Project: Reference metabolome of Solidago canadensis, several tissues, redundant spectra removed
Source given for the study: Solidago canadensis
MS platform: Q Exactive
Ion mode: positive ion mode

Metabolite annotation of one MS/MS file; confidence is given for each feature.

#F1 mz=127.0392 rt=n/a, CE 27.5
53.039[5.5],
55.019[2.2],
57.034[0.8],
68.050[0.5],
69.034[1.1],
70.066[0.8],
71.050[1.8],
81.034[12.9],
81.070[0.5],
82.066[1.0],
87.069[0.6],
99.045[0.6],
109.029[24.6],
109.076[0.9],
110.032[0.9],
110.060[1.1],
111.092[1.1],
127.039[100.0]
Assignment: Ion formula C6H7O3+; adduct and structure open.
Peaks: 127.039 precursor; 109.029 C6H5O2+ (H2O lost); 81.034 C5H5O+ (CH2O2 lost); 71.050 C4H7O+ (C2O2 lost); 69.034 C4H5O+ (C2H2O2 lost); 55.019 C3H3O+ (C3H4O2 lost); 53.039 C4H5+ (C2H2O3 lost)

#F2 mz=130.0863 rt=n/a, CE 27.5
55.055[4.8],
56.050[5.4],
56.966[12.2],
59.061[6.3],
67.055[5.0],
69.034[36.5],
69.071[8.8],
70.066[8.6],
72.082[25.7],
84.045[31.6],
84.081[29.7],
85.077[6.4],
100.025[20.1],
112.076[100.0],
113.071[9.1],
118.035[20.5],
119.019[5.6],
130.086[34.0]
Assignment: Ion formula C6H12NO2+; adduct and structure open.
Peaks: 130.086 precursor; 112.076 C6H10NO+ (H2O lost); 84.081 C5H10N+ (CH2O2 lost); 84.045 C4H6NO+ (C2H6O lost); 72.082 C4H10N+ (C2H2O2 lost); 70.066 C4H8N+ (C2H4O2 lost); 69.071 C5H9+ (CH3NO2 lost); 69.034 C4H5O+ (C2H7NO lost); 67.055 C5H7+ (CH5NO2 lost); 56.050 C3H6N+ (C3H6O2 lost); 55.055 C4H7+ (C2H5NO2 lost)

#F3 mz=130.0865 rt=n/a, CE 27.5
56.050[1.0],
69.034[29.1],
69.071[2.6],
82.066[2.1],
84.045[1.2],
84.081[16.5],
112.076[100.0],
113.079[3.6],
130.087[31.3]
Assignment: C6H12NO2+; most likely C6H11NO2 as [M+H]+. No structure assigned. Class: Pyrrolidines.
Possible structures for C6H11NO2 [M+H]+ (probability): 0.50 1-(2-Hydroxyethyl)pyrrolidin-2-one, O=C1CCCN1CCO; 0.50 not listed
Peaks: 130.087 precursor; 112.076 C6H10NO+ (H2O lost); 84.081 C5H10N+ (CH2O2 lost); 69.034 C4H5O+ (C2H7NO lost)

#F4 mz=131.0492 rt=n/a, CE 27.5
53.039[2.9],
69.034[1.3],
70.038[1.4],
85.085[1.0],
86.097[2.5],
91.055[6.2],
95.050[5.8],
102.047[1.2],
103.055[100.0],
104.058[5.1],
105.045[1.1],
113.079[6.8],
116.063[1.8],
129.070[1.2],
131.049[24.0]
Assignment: Ion formula C9H7O+; adduct and structure open.
Possible structures for C9H8O2 [M+H-H2O]+ (probability): 0.30 Cinnamic acid, O=C(O)C=Cc1ccccc1; 0.70 not listed
Peaks: 131.049 precursor; 103.055 C8H7+ (CO lost)

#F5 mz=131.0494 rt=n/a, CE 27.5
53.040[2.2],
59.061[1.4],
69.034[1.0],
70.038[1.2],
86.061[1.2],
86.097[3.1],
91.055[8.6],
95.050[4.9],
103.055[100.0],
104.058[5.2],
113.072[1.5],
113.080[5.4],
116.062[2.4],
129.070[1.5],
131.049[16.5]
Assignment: Ion formula C9H7O+; adduct and structure open.
Possible structures for C9H8O2 [M+H-H2O]+ (probability): 0.30 Cinnamic acid, O=C(O)C=Cc1ccccc1; 0.70 not listed
Peaks: 131.049 precursor; 103.055 C8H7+ (CO lost)

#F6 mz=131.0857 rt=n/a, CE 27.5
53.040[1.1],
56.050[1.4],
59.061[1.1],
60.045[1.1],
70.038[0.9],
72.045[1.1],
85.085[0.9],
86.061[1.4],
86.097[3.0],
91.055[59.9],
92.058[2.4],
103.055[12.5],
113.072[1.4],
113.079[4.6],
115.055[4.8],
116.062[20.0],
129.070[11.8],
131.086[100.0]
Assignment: Ion formula C10H11+; adduct and structure open.
Peaks: 131.086 precursor; 116.062 C9H8+•; 115.055 C9H7+ (CH4 lost); 103.055 C8H7+ (C2H4 lost); 91.055 C7H7+ (C3H4 lost)

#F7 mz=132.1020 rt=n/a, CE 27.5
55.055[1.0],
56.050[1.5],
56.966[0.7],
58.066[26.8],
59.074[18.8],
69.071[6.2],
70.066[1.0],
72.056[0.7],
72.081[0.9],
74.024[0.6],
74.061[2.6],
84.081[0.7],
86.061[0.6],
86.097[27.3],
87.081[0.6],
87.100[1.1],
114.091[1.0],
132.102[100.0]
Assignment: Ion formula C6H14NO2+; adduct and structure open.
Possible structures for C6H13NO2 [M+H]+ (probability): 0.26 Alanine betaine, CC(C(=O)[O-])[N+](C)(C)C; 0.74 not listed
Peaks: 132.102 precursor; 86.097 C5H12N+ (CH2O2 lost); 74.061 C3H8NO+ (C3H6O lost); 69.071 C5H9+ (CH5NO2 lost); 58.066 C3H8N+ (C3H6O2 lost); 56.050 C3H6N+ (C3H8O2 lost)

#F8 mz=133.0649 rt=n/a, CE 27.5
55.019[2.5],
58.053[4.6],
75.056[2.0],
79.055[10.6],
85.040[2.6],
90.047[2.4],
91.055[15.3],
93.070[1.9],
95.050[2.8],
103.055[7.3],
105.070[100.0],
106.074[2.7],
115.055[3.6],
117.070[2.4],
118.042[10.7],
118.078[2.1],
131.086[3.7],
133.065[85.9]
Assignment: C9H9O+; most likely C9H8O as [M+H]+. No structure assigned.
Possible structures for C9H8O [M+H]+ (probability): 0.04 6-methyl-1-benzofuran, Cc1ccc2ccoc2c1; 0.03 4-Methylbenzofuran, Cc1cccc2occc12; 0.03 5-methyl-1-benzofuran, Cc1ccc2occc2c1; 0.90 not listed
Peaks: 133.065 precursor; 118.042 C8H6O+•; 105.070 C8H9+ (CO lost); 103.055 C8H7+ (CH2O lost); 91.055 C7H7+ (C2H2O lost); 79.055 C6H7+ (C3H2O lost)

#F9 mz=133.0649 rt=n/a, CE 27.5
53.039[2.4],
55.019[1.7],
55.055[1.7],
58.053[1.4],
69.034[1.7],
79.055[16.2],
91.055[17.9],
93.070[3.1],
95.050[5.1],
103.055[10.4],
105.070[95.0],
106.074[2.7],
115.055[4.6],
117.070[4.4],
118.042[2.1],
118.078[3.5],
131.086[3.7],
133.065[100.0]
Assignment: C9H9O+; most likely C9H8O as [M+H]+. No structure assigned.
Possible structures for C9H8O [M+H]+ (probability): 0.04 6-methyl-1-benzofuran, Cc1ccc2ccoc2c1; 0.03 4-Methylbenzofuran, Cc1cccc2occc12; 0.03 5-methyl-1-benzofuran, Cc1ccc2occc2c1; 0.90 not listed
Peaks: 133.065 precursor; 115.055 C9H7+ (H2O lost); 105.070 C8H9+ (CO lost); 103.055 C8H7+ (CH2O lost); 95.050 C6H7O+ (C3H2 lost); 91.055 C7H7+ (C2H2O lost); 79.055 C6H7+ (C3H2O lost)

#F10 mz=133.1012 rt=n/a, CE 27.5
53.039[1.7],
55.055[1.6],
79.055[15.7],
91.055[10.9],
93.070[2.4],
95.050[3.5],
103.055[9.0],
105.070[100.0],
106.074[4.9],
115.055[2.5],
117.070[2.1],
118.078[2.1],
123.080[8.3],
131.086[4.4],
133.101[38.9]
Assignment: Ion formula C10H13+; adduct and structure open.
Peaks: 133.101 precursor; 105.070 C8H9+ (C2H4 lost); 103.055 C8H7+ (C2H6 lost); 91.055 C7H7+ (C3H6 lost); 79.055 C6H7+ (C4H6 lost)

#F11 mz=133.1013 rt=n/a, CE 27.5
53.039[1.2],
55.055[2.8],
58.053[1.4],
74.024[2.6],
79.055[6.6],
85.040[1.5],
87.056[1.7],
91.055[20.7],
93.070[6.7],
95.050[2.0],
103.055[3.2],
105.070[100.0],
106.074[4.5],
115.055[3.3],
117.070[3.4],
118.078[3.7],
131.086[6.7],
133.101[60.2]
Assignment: Ion formula C10H13+; adduct and structure open.
Peaks: 133.101 precursor; 105.070 C8H9+ (C2H4 lost); 93.070 C7H9+ (C3H4 lost); 91.055 C7H7+ (C3H6 lost); 79.055 C6H7+ (C4H6 lost)

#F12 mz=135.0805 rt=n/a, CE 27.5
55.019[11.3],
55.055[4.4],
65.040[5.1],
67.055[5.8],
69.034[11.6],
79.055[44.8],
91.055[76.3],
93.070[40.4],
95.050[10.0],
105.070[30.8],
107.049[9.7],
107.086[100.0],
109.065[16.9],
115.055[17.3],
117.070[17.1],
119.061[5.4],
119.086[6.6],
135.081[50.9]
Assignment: Ion formula C9H11O+; adduct and structure open.
Peaks: 135.081 precursor; 117.070 C9H9+ (H2O lost); 109.065 C7H9O+ (C2H2 lost); 107.086 C8H11+ (CO lost); 107.049 C7H7O+ (C2H4 lost); 105.070 C8H9+ (CH2O lost); 95.050 C6H7O+ (C3H4 lost); 93.070 C7H9+ (C2H2O lost); 91.055 C7H7+ (C2H4O lost); 79.055 C6H7+ (C3H4O lost); 69.034 C4H5O+ (C5H6 lost); 67.055 C5H7+ (C4H4O lost); 65.040 C5H5+ (C4H6O lost); 55.055 C4H7+ (C5H4O lost); 55.019 C3H3O+ (C6H8 lost)

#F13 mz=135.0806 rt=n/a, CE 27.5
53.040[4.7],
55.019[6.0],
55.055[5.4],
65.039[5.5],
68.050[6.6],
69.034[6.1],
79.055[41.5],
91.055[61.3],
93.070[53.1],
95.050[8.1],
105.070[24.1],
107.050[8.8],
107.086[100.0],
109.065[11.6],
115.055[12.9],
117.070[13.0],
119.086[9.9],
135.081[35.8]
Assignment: Ion formula C9H11O+; adduct and structure open.
Peaks: 135.081 precursor; 117.070 C9H9+ (H2O lost); 109.065 C7H9O+ (C2H2 lost); 107.086 C8H11+ (CO lost); 107.050 C7H7O+ (C2H4 lost); 105.070 C8H9+ (CH2O lost); 95.050 C6H7O+ (C3H4 lost); 93.070 C7H9+ (C2H2O lost); 91.055 C7H7+ (C2H4O lost); 79.055 C6H7+ (C3H4O lost); 69.034 C4H5O+ (C5H6 lost); 65.039 C5H5+ (C4H6O lost); 55.055 C4H7+ (C5H4O lost); 55.019 C3H3O+ (C6H8 lost); 53.040 C4H5+ (C5H6O lost)

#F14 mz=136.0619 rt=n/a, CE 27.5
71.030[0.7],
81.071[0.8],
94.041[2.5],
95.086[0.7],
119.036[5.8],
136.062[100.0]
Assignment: Ion formula C5H6N5+; adduct and structure open. Class: Imidazopyrimidines.
Peaks: 136.062 precursor; 119.036 C5H3N4+ (NH3 lost); 94.041 C4H4N3+ (CH2N2 lost)

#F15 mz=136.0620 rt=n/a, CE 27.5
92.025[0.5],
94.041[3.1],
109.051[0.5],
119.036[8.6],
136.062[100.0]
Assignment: Ion formula C5H6N5+; adduct and structure open.
Peaks: 136.062 precursor; 119.036 C5H3N4+ (NH3 lost); 109.051 C4H5N4+ (HCN lost); 94.041 C4H4N3+ (CH2N2 lost); 92.025 C4H2N3+ (CH4N2 lost)

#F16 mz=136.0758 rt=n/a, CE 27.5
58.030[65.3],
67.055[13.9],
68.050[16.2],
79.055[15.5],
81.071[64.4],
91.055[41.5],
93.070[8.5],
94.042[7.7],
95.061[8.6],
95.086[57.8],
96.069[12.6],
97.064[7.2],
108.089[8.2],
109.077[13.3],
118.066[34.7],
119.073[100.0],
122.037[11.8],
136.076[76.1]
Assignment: Ion formula C8H10NO+; adduct and structure open.
Peaks: 136.076 precursor; 119.073 C8H9N+•; 118.066 C8H8N+ (H2O lost); 97.064 C6H9O+ (C2HN lost); 93.070 C7H9+ (HNCO lost); 91.055 C7H7+ (CH3NO lost); 81.071 C6H9+ (C2HNO lost); 79.055 C6H7+ (C2H3NO lost); 68.050 C4H6N+ (C4H4O lost); 67.055 C5H7+ (C3H3NO lost); 58.030 C2H4NO+ (C6H6 lost)

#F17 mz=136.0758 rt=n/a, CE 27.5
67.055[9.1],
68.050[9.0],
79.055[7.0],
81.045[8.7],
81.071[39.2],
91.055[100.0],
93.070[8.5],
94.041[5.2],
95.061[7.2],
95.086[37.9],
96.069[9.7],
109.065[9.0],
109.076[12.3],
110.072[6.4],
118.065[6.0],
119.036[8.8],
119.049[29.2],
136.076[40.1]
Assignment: Ion formula C8H10NO+; adduct and structure open.
Peaks: 136.076 precursor; 119.049 C8H7O+ (NH3 lost); 118.065 C8H8N+ (H2O lost); 109.065 C7H9O+ (HCN lost); 93.070 C7H9+ (HNCO lost); 91.055 C7H7+ (CH3NO lost); 81.071 C6H9+ (C2HNO lost); 79.055 C6H7+ (C2H3NO lost); 68.050 C4H6N+ (C4H4O lost); 67.055 C5H7+ (C3H3NO lost)

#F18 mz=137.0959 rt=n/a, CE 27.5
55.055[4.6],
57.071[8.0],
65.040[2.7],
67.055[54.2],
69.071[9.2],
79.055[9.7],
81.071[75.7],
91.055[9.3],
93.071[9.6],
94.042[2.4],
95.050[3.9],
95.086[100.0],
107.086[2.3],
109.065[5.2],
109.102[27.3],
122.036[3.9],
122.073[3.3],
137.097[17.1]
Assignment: Ion formula C9H13O+; adduct and structure open.
Possible structures for C9H12O [M+H]+ (probability): 0.05 4-Ethyl-2-methylphenol, CCc1ccc(O)c(C)c1; 0.04 2-Ethyl-6-methylphenol, CCc1cccc(C)c1O; 0.04 Cc1ccc(C(C)O)cc1; 0.03 2-Ethyl-4-methylphenol, CCc1cc(C)ccc1O; 0.84 not listed
Peaks: 137.097 precursor; 109.102 C8H13+ (CO lost); 109.065 C7H9O+ (C2H4 lost); 95.086 C7H11+ (C2H2O lost); 93.071 C7H9+ (C2H4O lost); 91.055 C7H7+ (C2H6O lost); 81.071 C6H9+ (C3H4O lost); 79.055 C6H7+ (C3H6O lost); 69.071 C5H9+ (C4H4O lost); 67.055 C5H7+ (C4H6O lost); 57.071 C4H9+ (C5H4O lost); 55.055 C4H7+ (C5H6O lost)

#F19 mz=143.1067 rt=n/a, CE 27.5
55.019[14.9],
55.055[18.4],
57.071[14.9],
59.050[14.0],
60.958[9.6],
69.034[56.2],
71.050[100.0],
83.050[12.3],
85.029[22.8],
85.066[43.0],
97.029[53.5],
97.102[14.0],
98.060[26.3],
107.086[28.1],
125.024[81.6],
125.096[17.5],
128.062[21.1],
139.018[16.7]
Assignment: Ion formula C8H15O2+; adduct and structure open.
Peaks: 125.096 C8H13O+ (H2O lost); 107.086 C8H11+ (2 H2O lost); 97.102 C7H13+ (CH2O2 lost); 85.066 C5H9O+ (C3H6O lost); 85.029 C4H5O2+ (C4H10 lost); 83.050 C5H7O+ (C3H8O lost); 71.050 C4H7O+ (C4H8O lost); 69.034 C4H5O+ (C4H10O lost); 59.050 C3H7O+ (C5H8O lost); 57.071 C4H9+ (C4H6O2 lost); 55.055 C4H7+ (C4H8O2 lost); 55.019 C3H3O+ (C5H12O lost)

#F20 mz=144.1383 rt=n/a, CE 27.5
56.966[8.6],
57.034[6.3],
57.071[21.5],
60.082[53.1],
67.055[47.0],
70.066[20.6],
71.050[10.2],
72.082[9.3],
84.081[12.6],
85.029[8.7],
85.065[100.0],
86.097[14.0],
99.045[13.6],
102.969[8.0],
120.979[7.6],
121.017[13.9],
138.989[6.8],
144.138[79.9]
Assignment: Ion formula C8H18NO+; adduct and structure open.
Possible structures for C8H18NO [M]+ (probability): 0.10 trimethyl(5-oxopentyl)azanium, C[N+](C)(C)CCCCC=O; 0.06 N,N,N-trimethyl-N-(4-oxopentyl)ammonium, CC(=O)CCC[N+](C)(C)C; 0.03 CC(CC=O)C[N+](C)(C)C (in silico); 0.81 not listed
Peaks: 144.138 precursor; 86.097 C5H12N+ (C3H6O lost); 85.065 C5H9O+ (C3H9N lost); 84.081 C5H10N+ (C3H8O lost); 72.082 C4H10N+ (C4H8O lost); 71.050 C4H7O+ (C4H11N lost); 70.066 C4H8N+ (C4H10O lost); 67.055 C5H7+ (C3H11NO lost); 60.082 C3H10N+ (C5H8O lost); 57.071 C4H9+ (C4H9NO lost); 57.034 C3H5O+ (C5H13N lost)

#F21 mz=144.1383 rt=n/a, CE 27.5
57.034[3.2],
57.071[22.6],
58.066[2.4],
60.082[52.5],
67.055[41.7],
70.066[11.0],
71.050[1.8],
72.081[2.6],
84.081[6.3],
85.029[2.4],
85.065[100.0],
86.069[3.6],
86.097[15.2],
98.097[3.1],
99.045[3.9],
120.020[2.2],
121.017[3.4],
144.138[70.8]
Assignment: Ion formula C8H18NO+; adduct and structure open.
Possible structures for C8H18NO [M]+ (probability): 0.10 trimethyl(5-oxopentyl)azanium, C[N+](C)(C)CCCCC=O; 0.06 N,N,N-trimethyl-N-(4-oxopentyl)ammonium, CC(=O)CCC[N+](C)(C)C; 0.03 CC(CC=O)C[N+](C)(C)C (in silico); 0.81 not listed
Peaks: 144.138 precursor; 86.097 C5H12N+ (C3H6O lost); 85.065 C5H9O+ (C3H9N lost); 84.081 C5H10N+ (C3H8O lost); 70.066 C4H8N+ (C4H10O lost); 67.055 C5H7+ (C3H11NO lost); 60.082 C3H10N+ (C5H8O lost); 57.071 C4H9+ (C4H9NO lost)

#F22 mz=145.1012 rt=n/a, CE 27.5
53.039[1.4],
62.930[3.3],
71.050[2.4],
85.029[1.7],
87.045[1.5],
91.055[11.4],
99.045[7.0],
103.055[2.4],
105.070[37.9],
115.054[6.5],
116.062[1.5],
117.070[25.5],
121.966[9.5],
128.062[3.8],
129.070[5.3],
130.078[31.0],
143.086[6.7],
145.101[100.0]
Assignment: Ion formula C11H13+; adduct and structure open.
Peaks: 145.101 precursor; 130.078 C10H10+•; 129.070 C10H9+ (CH4 lost); 117.070 C9H9+ (C2H4 lost); 115.054 C9H7+ (C2H6 lost); 105.070 C8H9+ (C3H4 lost); 103.055 C8H7+ (C3H6 lost); 91.055 C7H7+ (C4H6 lost)

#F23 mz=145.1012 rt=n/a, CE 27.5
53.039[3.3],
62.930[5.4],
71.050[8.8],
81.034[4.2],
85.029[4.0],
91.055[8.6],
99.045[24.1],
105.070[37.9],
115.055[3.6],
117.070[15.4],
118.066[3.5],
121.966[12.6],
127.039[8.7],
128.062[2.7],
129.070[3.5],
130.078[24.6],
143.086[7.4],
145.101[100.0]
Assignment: Ion formula C11H13+; adduct and structure open.
Peaks: 145.101 precursor; 130.078 C10H10+•; 129.070 C10H9+ (CH4 lost); 117.070 C9H9+ (C2H4 lost); 115.055 C9H7+ (C2H6 lost); 105.070 C8H9+ (C3H4 lost); 91.055 C7H7+ (C4H6 lost); 53.039 C4H5+ (C7H8 lost)

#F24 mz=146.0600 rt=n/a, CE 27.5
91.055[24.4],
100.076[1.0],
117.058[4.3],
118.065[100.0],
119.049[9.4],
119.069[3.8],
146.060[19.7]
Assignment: Ion formula C9H8NO+; adduct and structure open.
Peaks: 146.060 precursor; 119.049 C8H7O+ (HCN lost); 118.065 C8H8N+ (CO lost); 91.055 C7H7+ (C2HNO lost)

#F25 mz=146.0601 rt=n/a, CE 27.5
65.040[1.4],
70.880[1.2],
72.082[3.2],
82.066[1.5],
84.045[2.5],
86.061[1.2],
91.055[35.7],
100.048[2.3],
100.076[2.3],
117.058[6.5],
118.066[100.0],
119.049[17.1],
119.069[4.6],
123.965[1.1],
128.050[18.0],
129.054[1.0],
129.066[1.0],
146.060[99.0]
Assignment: Ion formula C9H8NO+; adduct and structure open.
Peaks: 146.060 precursor; 128.050 C9H6N+ (H2O lost); 119.049 C8H7O+ (HCN lost); 118.066 C8H8N+ (CO lost); 91.055 C7H7+ (C2HNO lost)

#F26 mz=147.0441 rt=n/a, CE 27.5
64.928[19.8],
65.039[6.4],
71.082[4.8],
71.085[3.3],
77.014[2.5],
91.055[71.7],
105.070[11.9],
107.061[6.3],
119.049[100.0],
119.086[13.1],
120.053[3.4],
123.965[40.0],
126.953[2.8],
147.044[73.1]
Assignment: Ion formula C9H7O2+; adduct and structure open.
Peaks: 147.044 precursor; 119.049 C8H7O+ (CO lost); 91.055 C7H7+ (C2O2 lost); 65.039 C5H5+ (C4H2O2 lost)

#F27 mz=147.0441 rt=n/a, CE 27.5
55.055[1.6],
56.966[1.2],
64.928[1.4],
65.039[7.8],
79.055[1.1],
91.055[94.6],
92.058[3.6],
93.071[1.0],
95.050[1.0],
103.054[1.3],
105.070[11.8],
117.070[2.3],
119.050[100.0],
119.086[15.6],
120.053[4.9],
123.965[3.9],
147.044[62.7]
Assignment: Ion formula C9H7O2+; adduct and structure open.
Peaks: 147.044 precursor; 119.050 C8H7O+ (CO lost); 91.055 C7H7+ (C2O2 lost); 65.039 C5H5+ (C4H2O2 lost)

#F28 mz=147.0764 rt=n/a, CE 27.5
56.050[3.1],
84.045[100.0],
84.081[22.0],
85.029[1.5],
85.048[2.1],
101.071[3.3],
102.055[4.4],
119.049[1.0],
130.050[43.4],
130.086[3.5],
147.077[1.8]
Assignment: Glutamine, C5H10N2O3, [M+H]+, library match (level 2). SMILES N=C(O)CCC(N)C(=O)O.
Peaks: 147.077 precursor; 130.050 C5H8NO3+ (NH3 lost); 102.055 C4H8NO2+ (CH3NO lost); 101.071 C4H9N2O+ (CH2O2 lost); 85.029 C4H5O2+ (CH6N2O lost); 84.045 C4H6NO+ (CH5NO2 lost); 56.050 C3H6N+ (C2H5NO3 lost)

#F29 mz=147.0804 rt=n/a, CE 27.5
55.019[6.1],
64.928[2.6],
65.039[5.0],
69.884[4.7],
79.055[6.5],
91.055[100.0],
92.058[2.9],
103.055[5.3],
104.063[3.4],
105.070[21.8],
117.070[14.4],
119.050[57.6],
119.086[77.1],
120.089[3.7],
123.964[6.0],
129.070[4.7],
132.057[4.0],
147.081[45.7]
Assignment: Ion formula C10H11O+; adduct and structure open.
Possible structures (probability): 0.30 2-Methyl-3-phenyl-2-propenal, CC(C=O)=Cc1ccccc1 as [M+H]+; 0.08 5-(cyclopenten-1-yl)-4-hydroxycyclopent-2-en-1-one, O=C1C=CC(O)C1C1=CCCC1 as [M+H-H2O]+; 0.05 2-phenylbut-3-enal, C=CC(C=O)c1ccccc1 as [M+H]+; 0.57 not listed
Peaks: 147.081 precursor; 129.070 C10H9+ (H2O lost); 119.086 C9H11+ (CO lost); 119.050 C8H7O+ (C2H4 lost); 117.070 C9H9+ (CH2O lost); 105.070 C8H9+ (C2H2O lost); 103.055 C8H7+ (C2H4O lost); 91.055 C7H7+ (C3H4O lost); 79.055 C6H7+ (C4H4O lost); 65.039 C5H5+ (C5H6O lost); 55.019 C3H3O+ (C7H8 lost)
